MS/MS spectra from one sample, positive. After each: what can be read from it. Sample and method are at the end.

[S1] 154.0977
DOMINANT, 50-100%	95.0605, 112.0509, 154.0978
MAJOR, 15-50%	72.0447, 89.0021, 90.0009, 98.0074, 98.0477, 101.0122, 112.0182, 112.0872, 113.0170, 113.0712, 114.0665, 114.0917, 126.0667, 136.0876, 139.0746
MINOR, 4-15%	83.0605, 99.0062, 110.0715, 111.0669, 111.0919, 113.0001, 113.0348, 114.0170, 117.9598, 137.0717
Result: Composition C7H12N3O+; not identified further. Estimated probability 1.00. Retention time: 5.9 min.
Peaks: 154.0978 precursor; 139.0746 C6H9N3O+•; 137.0717 C7H9N2O+ (loss of NH3); 136.0876 C7H10N3+ (loss of H2O); 126.0667 C5H8N3O+ (loss of C2H4); 114.0917 C6H12NO+ (loss of CN2); 114.0665 C4H8N3O+ (loss of C3H4); 113.0712 C5H9N2O+ (loss of C2H3N); 112.0872 C5H10N3+ (loss of C2H2O); 112.0509 C4H6N3O+ (loss of C3H6); 111.0919 C6H11N2+ (loss of HNCO); 110.0715 C5H8N3+ (loss of C2H4O); 95.0605 C5H7N2+ (loss of C2H5NO); 83.0605 C4H7N2+ (loss of C3H5NO); 72.0447 C3H6NO+ (loss of C4H6N2)

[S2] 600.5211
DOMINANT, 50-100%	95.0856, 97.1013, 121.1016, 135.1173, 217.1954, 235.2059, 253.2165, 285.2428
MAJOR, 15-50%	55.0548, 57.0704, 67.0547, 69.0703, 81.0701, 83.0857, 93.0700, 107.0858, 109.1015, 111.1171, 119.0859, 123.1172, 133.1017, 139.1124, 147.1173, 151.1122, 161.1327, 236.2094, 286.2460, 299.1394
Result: Ion C35H70NO6+, likely [M+NH4]+ of C35H66O6; structure open. Estimated probability 0.84. Retention time: 6.0 min.
Peaks: 285.2428 C17H33O3+; 253.2165 C16H29O2+; 235.2059 C16H27O+; 217.1954 C16H25+; 161.1327 C12H17+; 151.1122 C10H15O+; 147.1173 C11H15+; 139.1124 C9H15O+; 135.1173 C10H15+; 133.1017 C10H13+; 123.1172 C9H15+; 121.1016 C9H13+; 119.0859 C9H11+; 111.1171 C8H15+; 109.1015 C8H13+; 107.0858 C8H11+; 97.1013 C7H13+; 95.0856 C7H11+; 93.0700 C7H9+; 83.0857 C6H11+; 81.0701 C6H9+; 69.0703 C5H9+; 67.0547 C5H7+; 57.0704 C4H9+; 55.0548 C4H7+

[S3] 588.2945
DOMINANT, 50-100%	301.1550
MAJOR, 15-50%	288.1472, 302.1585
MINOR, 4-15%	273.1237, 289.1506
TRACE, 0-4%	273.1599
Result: Unassigned. Retention time: 6.0 min.

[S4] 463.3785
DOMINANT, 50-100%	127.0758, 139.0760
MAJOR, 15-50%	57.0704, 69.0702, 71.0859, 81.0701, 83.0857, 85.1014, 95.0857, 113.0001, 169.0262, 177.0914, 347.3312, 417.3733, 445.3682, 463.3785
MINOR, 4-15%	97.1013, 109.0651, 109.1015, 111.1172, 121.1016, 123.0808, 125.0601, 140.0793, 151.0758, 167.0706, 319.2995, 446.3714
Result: Composition C29H51O4+; not identified further. Estimated probability 0.92. Retention time: 6.1 min.
Peaks: 463.3785 precursor; 445.3682 C29H49O3+ (loss of H2O); 417.3733 C28H49O2+ (loss of CH2O2); 347.3312 C24H43O+; 319.2995 C22H39O+; 177.0914 C11H13O2+; 167.0706 C9H11O3+; 151.0758 C9H11O2+; 139.0760 C8H11O2+; 127.0758 C7H11O2+; 125.0601 C7H9O2+; 123.0808 C8H11O+; 121.1016 C9H13+; 111.1172 C8H15+; 109.1015 C8H13+; 109.0651 C7H9O+; 97.1013 C7H13+; 95.0857 C7H11+; 85.1014 C6H13+; 83.0857 C6H11+; 81.0701 C6H9+; 71.0859 C5H11+; 69.0702 C5H9+; 57.0704 C4H9+

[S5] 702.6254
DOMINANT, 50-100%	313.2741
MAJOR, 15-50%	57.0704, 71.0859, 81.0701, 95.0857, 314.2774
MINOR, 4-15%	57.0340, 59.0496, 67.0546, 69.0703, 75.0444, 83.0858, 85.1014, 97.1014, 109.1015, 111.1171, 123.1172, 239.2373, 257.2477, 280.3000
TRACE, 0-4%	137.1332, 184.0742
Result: Tentative composition C41H84NO7+. Estimated probability 0.72. Retention time: 6.3 min.
Peaks: 313.2741 C19H37O3+; 280.3000 C19H38N+; 257.2477 C16H33O2+; 239.2373 C16H31O+; 123.1172 C9H15+; 111.1171 C8H15+; 109.1015 C8H13+; 97.1014 C7H13+; 95.0857 C7H11+; 85.1014 C6H13+; 83.0858 C6H11+; 81.0701 C6H9+; 75.0444 C3H7O2+; 71.0859 C5H11+; 69.0703 C5H9+; 67.0546 C5H7+; 59.0496 C3H7O+; 57.0704 C4H9+; 57.0340 C3H5O+

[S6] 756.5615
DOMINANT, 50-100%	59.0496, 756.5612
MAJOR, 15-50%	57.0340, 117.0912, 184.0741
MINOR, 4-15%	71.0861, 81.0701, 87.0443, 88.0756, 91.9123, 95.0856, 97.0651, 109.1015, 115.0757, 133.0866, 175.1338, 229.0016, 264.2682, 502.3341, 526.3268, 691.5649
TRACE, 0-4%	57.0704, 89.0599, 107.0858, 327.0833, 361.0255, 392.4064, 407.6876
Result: Lipid HexCer 34:0;O4 (C40H79NO10, [M+Na]+); chains and positions are not fixed. This ion alone may not settle the call. Estimated probability 0.90. Retention time: 6.4 min.
Peaks: 756.5612 precursor; 175.1338 C9H19O3+; 117.0912 C6H13O2+; 115.0757 C6H11O2+; 109.1015 C8H13+; 107.0858 C8H11+; 97.0651 C6H9O+; 95.0856 C7H11+; 88.0756 C4H10NO+; 87.0443 C4H7O2+; 81.0701 C6H9+; 71.0861 C5H11+; 59.0496 C3H7O+; 57.0704 C4H9+; 57.0340 C3H5O+

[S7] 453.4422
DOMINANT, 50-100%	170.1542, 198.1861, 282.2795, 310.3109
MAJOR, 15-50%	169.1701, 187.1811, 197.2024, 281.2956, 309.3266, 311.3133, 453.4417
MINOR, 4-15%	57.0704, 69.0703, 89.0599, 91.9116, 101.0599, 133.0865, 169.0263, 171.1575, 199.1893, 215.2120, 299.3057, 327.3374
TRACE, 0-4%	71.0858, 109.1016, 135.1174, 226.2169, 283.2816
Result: Ion C28H57N2O2+, likely [M+H]+ of C28H56N2O2; structure open. Estimated probability 0.98. Retention time: 6.4 min.
Structure candidates for C28H56N2O2 [M+H]+, most likely first: 0.48 N-[2-(octanoylamino)ethyl]octadecanamide, CCCCCCCCCCCCCCCCCC(=O)NCCNC(=O)CCCCCCC; 0.03 CCCCCCCCCCCCCCCC(=O)NCCNC(=O)CCCCCCCCC (in silico); 0.49 not listed
Peaks: 453.4417 precursor; 327.3374 C20H43N2O+; 310.3109 C20H40NO+; 309.3266 C20H41N2+; 299.3057 C18H39N2O+; 282.2795 C18H36NO+; 281.2956 C18H37N2+; 215.2120 C12H27N2O+; 198.1861 C12H24NO+; 197.2024 C12H25N2+; 187.1811 C10H23N2O+; 170.1542 C10H20NO+; 169.1701 C10H21N2+; 101.0599 C5H9O2+; 69.0703 C5H9+; 57.0704 C4H9+

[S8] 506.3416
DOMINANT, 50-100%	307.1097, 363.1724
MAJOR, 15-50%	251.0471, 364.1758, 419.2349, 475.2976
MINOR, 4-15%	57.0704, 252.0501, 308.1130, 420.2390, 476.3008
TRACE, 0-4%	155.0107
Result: Unassigned. Retention time: 6.6 min.

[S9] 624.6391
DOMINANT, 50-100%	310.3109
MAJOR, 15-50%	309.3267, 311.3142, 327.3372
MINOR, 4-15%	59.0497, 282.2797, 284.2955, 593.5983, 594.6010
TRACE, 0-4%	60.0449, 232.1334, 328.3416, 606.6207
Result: Unassigned. Retention time: 6.6 min.

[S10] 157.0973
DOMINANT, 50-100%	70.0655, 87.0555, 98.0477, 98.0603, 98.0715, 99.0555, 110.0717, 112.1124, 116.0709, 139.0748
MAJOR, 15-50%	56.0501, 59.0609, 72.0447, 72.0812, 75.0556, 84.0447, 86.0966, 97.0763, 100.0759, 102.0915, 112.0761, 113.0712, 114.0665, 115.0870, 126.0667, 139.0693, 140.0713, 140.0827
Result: Composition C7H13N2O2+; not identified further. Estimated probability 0.99. Retention time: 6.7 min.
Peaks: 140.0713 C7H10NO2+ (loss of NH3); 116.0709 C5H10NO2+ (loss of C2H3N); 115.0870 C5H11N2O+ (loss of C2H2O); 113.0712 C5H9N2O+ (loss of C2H4O); 112.0761 C6H10NO+ (loss of CH3NO); 102.0915 C5H12NO+ (loss of C2HNO); 100.0759 C5H10NO+ (loss of C2H3NO); 99.0555 C4H7N2O+ (loss of C3H6O); 98.0603 C5H8NO+ (loss of C2H5NO); 97.0763 C5H9N2+ (loss of C2H4O2); 87.0555 C3H7N2O+ (loss of C4H6O); 86.0966 C5H12N+ (loss of C2HNO2); 84.0447 C4H6NO+ (loss of C3H7NO); 75.0556 C2H7N2O+ (loss of C5H6O); 72.0812 C4H10N+ (loss of C3H3NO2); 72.0447 C3H6NO+ (loss of C4H7NO); 70.0655 C4H8N+ (loss of C3H5NO2); 59.0609 C2H7N2+ (loss of C5H6O2); 56.0501 C3H6N+

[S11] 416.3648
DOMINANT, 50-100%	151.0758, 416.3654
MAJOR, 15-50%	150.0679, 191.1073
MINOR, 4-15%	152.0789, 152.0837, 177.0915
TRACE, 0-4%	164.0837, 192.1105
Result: Unknown. Retention time: 6.7 min.

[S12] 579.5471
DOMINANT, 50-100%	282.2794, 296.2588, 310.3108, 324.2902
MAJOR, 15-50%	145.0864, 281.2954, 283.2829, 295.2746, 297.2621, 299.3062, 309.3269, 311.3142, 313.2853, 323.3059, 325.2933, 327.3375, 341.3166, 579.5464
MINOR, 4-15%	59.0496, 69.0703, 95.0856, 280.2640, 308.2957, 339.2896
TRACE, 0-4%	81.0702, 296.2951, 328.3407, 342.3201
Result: Ion C36H71N2O3+, likely [M+H]+ of C36H70N2O3; structure open. Estimated probability 0.80. Retention time: 6.8 min.
Structure candidates for C36H70N2O3 [M+H]+, most likely first: 0.15 CCCCCCCCCCCCCCCC(=O)NCCN(C(C)=O)C(=O)CCCCCCCCCCCCCCC (in silico); 0.85 not listed
Peaks: 579.5464 precursor; 341.3166 C20H41N2O2+; 339.2896 C21H39O3+; 327.3375 C20H43N2O+; 324.2902 C20H38NO2+; 323.3059 C20H39N2O+; 313.2853 C18H37N2O2+; 310.3108 C20H40NO+; 309.3269 C20H41N2+; 308.2957 C20H38NO+; 299.3062 C18H39N2O+; 296.2588 C18H34NO2+; 295.2746 C18H35N2O+; 282.2794 C18H36NO+; 281.2954 C18H37N2+; 280.2640 C18H34NO+; 145.0864 C7H13O3+; 95.0856 C7H11+; 69.0703 C5H9+; 59.0496 C3H7O+

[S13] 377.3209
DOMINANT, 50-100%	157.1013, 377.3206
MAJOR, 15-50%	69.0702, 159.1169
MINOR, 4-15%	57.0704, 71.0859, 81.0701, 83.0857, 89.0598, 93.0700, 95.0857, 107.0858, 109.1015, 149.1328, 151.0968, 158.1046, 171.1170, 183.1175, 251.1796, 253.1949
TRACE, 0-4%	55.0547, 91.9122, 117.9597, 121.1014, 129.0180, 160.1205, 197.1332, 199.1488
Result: Composition C28H41+; not identified further. Estimated probability 0.99. Retention time: 6.8 min.
Structure candidates for C28H44O2 [M+H-2H2O]+, most likely first: 0.06 CC1=C(C=CC2=CCCC3(C)C2CCC3C(C)C=CC(C)C(C)C)CC(O)CC1O; 0.05 CC(C)C(C)C=CC(C)C1CCC2C3=C(CCC21C)C1(C)CCC(O)CC1(O)C=C3 (in silico); 0.89 not listed
Peaks: 377.3206 precursor; 253.1949 C19H25+; 251.1796 C19H23+; 199.1488 C15H19+; 197.1332 C15H17+; 183.1175 C14H15+; 171.1170 C13H15+; 159.1169 C12H15+; 157.1013 C12H13+; 149.1328 C11H17+; 121.1014 C9H13+; 109.1015 C8H13+; 107.0858 C8H11+; 95.0857 C7H11+; 93.0700 C7H9+; 83.0857 C6H11+; 81.0701 C6H9+; 71.0859 C5H11+; 69.0702 C5H9+; 57.0704 C4H9+

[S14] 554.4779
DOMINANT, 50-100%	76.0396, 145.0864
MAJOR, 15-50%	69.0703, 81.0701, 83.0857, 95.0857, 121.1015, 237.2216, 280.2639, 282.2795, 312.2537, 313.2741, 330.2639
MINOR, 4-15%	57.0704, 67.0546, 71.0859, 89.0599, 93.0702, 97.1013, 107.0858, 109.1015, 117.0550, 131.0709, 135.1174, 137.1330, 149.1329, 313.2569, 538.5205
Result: Composition C33H64NO5+; not identified further. Estimated probability 1.00. Retention time: 7.0 min.
Peaks: 330.2639 C18H36NO4+; 313.2741 C19H37O3+; 312.2537 C18H34NO3+; 282.2795 C18H36NO+; 280.2639 C18H34NO+; 237.2216 C16H29O+; 149.1329 C11H17+; 145.0864 C7H13O3+; 137.1330 C10H17+; 135.1174 C10H15+; 131.0709 C6H11O3+; 121.1015 C9H13+; 117.0550 C5H9O3+; 109.1015 C8H13+; 107.0858 C8H11+; 97.1013 C7H13+; 95.0857 C7H11+; 93.0702 C7H9+; 83.0857 C6H11+; 81.0701 C6H9+; 76.0396 C2H6NO2+; 71.0859 C5H11+; 69.0703 C5H9+; 67.0546 C5H7+; 57.0704 C4H9+

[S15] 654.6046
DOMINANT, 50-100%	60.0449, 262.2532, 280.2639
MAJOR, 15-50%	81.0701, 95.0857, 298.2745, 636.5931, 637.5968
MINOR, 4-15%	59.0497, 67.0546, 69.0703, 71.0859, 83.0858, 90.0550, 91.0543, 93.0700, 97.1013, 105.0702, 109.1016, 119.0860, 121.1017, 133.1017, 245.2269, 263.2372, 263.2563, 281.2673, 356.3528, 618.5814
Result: Composition C40H80NO5+; not identified further. Estimated probability 1.00. Retention time: 7.3 min.
Peaks: 636.5931 C40H78NO4+ (loss of H2O); 618.5814 C40H76NO3+ (loss of 2 H2O); 356.3528 C22H46NO2+; 298.2745 C18H36NO2+; 280.2639 C18H34NO+; 263.2372 C18H31O+; 262.2532 C18H32N+; 245.2269 C18H29+; 133.1017 C10H13+; 121.1017 C9H13+; 119.0860 C9H11+; 109.1016 C8H13+; 105.0702 C8H9+; 97.1013 C7H13+; 95.0857 C7H11+; 93.0700 C7H9+; 91.0543 C7H7+; 90.0550 C3H8NO2+; 83.0858 C6H11+; 81.0701 C6H9+; 71.0859 C5H11+; 69.0703 C5H9+; 67.0546 C5H7+; 60.0449 C2H6NO+; 59.0497 C3H7O+

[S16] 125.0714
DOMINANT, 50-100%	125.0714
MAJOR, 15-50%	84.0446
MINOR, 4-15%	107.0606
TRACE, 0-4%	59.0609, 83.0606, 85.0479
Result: Composition C6H9N2O+; not identified further. Estimated probability 1.00. Retention time: 7.7 min.
Peaks: 125.0714 precursor; 107.0606 C6H7N2+ (loss of H2O); 84.0446 C4H6NO+ (loss of C2H3N); 83.0606 C4H7N2+ (loss of C2H2O); 59.0609 C2H7N2+ (loss of C4H2O)

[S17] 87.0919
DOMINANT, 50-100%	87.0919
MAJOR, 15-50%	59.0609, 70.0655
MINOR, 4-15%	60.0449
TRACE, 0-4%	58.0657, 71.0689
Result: Ion C4H11N2+, likely [M+H]+ of C4H10N2; structure open. Estimated probability 0.88. Retention time: 7.7 min.
Structure candidates for C4H10N2 [M+H]+, most likely first: 0.40 Piperazine, C1CNCCN1; 0.05 2-methylazetidin-2-amine, CC1(N)CCN1; 0.04 pyrrolidin-3-amine, NC1CCNC1; 0.51 not listed
Peaks: 87.0919 precursor; 70.0655 C4H8N+ (loss of NH3); 59.0609 C2H7N2+ (loss of C2H4); 58.0657 C3H8N+ (loss of CH3N)

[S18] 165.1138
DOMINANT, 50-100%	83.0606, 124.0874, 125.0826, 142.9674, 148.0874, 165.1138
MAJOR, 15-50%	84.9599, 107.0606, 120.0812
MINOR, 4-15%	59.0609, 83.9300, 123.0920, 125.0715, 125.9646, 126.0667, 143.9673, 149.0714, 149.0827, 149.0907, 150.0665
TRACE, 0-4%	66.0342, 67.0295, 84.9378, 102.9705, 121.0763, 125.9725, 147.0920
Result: Tentative composition C8H13N4+. Estimated probability 0.86. Retention time: 7.7 min.
Peaks: 165.1138 precursor; 149.0827 C7H9N4+ (loss of CH4); 148.0874 C8H10N3+ (loss of NH3); 125.0826 C5H9N4+ (loss of C3H4); 124.0874 C6H10N3+ (loss of C2H3N); 123.0920 C7H11N2+ (loss of CH2N2); 107.0606 C6H7N2+ (loss of C2H6N2); 83.0606 C4H7N2+ (loss of C4H6N2); 59.0609 C2H7N2+

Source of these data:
Species: Mus musculus
Acquired on: Q-Exactive
Sample: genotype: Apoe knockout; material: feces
Data set: ApoEKO IHC mousegut
Accession: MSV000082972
